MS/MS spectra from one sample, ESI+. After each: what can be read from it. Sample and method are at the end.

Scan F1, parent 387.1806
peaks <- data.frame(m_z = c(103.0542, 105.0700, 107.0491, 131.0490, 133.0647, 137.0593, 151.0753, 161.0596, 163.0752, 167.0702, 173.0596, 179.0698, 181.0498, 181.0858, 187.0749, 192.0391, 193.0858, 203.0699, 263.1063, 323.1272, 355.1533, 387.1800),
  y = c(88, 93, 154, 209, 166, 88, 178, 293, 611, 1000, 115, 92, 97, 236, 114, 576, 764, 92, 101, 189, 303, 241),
  assignment = c("C8H7+", "C8H9+", "C7H7O+", "C9H7O+", "C9H9O+", "C8H9O2+", "C9H11O2+", "C10H9O2+", "C10H11O2+", "C9H11O3+", "C11H9O2+", "C10H11O3+", "C9H9O4+", "C10H13O3+", "C12H11O2+", NA, "C11H13O3+", "C12H11O3+", NA, "C20H19O4+ loss of C2H8O2", "C21H23O5+ loss of CH4O", "precursor"))
-> Ion formula C22H27O6+; adduct and structure open. Elutes at 3.0 min.
Candidates for C22H28O7 [M+H-H2O]+, with the chance of each: COCC=Cc1ccc(OC(CO)Cc2cc(OC)c(O)c(OC)c2)c(OC)c1 (in silico), p=0.12 | COCC=Cc1ccc(OC(COC)C(O)c2ccc(O)c(OC)c2)c(OC)c1, p=0.08 | something else, p=0.80

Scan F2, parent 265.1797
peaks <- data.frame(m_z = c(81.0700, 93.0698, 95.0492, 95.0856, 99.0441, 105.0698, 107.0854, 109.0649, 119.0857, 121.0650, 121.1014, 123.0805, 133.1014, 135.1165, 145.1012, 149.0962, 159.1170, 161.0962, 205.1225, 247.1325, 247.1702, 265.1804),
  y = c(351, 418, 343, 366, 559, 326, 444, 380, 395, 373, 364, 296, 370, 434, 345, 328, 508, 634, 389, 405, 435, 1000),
  assignment = c("C6H9+", "C7H9+", "C6H7O+", "C7H11+", "C5H7O2+", "C8H9+", "C8H11+", "C7H9O+", "C9H11+", "C8H9O+", NA, NA, "C10H13+", "C10H15+", "C11H13+", "C10H13O+", "C12H15+", "C11H13O+", "C13H17O2+ loss of C3H8O", NA, "C16H23O2+ loss of H2O", "precursor"))
-> Ion formula C16H25O3+; adduct and structure open. Elutes at 3.7 min.

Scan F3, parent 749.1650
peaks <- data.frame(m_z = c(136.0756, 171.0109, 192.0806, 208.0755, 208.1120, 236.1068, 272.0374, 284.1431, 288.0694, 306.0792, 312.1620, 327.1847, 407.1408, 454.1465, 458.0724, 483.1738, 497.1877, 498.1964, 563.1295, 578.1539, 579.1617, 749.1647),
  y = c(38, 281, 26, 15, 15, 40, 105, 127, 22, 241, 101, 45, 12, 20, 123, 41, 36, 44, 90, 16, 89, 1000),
  assignment = c("C8H10NO+", "C7H7O3S+", "C14H10N+", "C14H10NO+", "C15H14N+", "C16H14NO+", "C14H10NO3S+", "C21H18N+", "C15H14NO3S+", "C15H16NO4S+", "C16H26NO3S+", NA, NA, "C28H24NO3S+", "C22H20NO6S2+", "C29H27N2O3S+", NA, NA, NA, NA, "C30H31N2O6S2+", "precursor"))
-> Level 2: Acid Blue 9 | C37H36N2O9S3 | [M+H]+ | CCN(Cc1cccc(S(=O)(=O)[O-])c1)c1ccc(C(=C2C=CC(=[N+](CC)Cc3cccc(S(=O)(=O)O)c3)C=C2)c2ccccc2S(=O)(=O)O)cc1. Belongs to Benzenoids > Benzene and substituted derivatives. Elutes at 3.4 min.

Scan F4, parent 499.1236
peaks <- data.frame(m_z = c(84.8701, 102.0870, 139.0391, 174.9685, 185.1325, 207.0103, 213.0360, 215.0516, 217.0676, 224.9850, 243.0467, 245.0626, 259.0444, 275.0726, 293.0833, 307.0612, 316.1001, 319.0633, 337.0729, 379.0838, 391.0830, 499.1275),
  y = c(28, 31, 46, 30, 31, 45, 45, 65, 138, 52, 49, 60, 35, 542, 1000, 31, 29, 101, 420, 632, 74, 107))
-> Unknown. Elutes at 1.6 min.

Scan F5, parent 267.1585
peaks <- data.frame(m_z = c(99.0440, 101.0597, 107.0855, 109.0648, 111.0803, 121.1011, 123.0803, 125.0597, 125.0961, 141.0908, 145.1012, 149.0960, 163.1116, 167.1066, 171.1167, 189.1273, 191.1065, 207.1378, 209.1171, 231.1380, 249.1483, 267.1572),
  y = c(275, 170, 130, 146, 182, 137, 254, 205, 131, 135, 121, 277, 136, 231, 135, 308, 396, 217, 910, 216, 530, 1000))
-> Unassigned. Elutes at 2.3 min.

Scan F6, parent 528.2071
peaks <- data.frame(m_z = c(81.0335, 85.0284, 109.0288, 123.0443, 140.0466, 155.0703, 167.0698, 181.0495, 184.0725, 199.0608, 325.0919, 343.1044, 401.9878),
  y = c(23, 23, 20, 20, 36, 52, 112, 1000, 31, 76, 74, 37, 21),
  assignment = c(NA, NA, NA, NA, NA, "C8H11O3+", "C9H11O3+", "C9H9O4+", NA, "C9H11O5+", "C15H17O8+", NA, NA))
-> C24H34NO12+; most likely C24H30O12 as [M+NH4]+. No structure assigned. Likely class: Tannins. Elutes at 3.0 min.

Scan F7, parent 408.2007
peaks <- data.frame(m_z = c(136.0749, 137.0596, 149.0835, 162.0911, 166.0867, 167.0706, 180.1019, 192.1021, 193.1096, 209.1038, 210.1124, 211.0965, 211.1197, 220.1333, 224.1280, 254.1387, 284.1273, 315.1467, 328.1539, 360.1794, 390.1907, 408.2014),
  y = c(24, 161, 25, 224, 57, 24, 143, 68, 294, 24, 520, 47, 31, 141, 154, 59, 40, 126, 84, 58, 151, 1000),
  assignment = c("C8H10NO+", "C8H9O2+", NA, "C10H12NO+", "C9H12NO2+", "C9H11O3+", "C10H14NO2+", "C11H14NO2+", "C11H15NO2+•", NA, "C11H16NO3+", "C11H15O4+", NA, "C13H18NO2+", "C12H18NO3+", "C13H20NO4+", NA, "C18H21NO4+•", "C19H22NO4+ loss of C2H8O3", "C20H26NO5+ loss of CH4O2", "C21H28NO6+ loss of H2O", "precursor"))
-> Level 4: C21H29NO7 | [M+H]+. Elutes at 0.5 min.

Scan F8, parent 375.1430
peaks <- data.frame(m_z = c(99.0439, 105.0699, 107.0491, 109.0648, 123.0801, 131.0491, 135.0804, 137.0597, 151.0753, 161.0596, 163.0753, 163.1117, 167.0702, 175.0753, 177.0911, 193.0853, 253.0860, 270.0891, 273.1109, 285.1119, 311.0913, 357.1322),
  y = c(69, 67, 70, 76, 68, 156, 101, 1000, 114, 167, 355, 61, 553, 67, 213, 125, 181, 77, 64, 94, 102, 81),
  assignment = c("C5H7O2+", "C8H9+", "C7H7O+", "C7H9O+", NA, "C9H7O+", NA, "C8H9O2+", "C9H11O2+", "C10H9O2+", "C10H11O2+", "C11H15O+", "C9H11O3+", "C11H11O2+", "C11H13O2+", "C11H13O3+", "C16H13O3+", NA, "C16H17O4+", "C17H17O4+ loss of C3H6O3", "C18H15O5+ loss of C2H8O2", "C20H21O6+ loss of H2O"))
-> Ion formula C20H23O7+; adduct and structure open. Elutes at 3.2 min.

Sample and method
Study organism: Homo sapiens
Instrument: Q Exactive
Study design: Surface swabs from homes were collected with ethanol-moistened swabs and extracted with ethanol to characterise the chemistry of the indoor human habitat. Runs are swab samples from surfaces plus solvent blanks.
Extract: ethanol
Setting: house
Material: surface swab
Title: Homechem LCMS data
Tags: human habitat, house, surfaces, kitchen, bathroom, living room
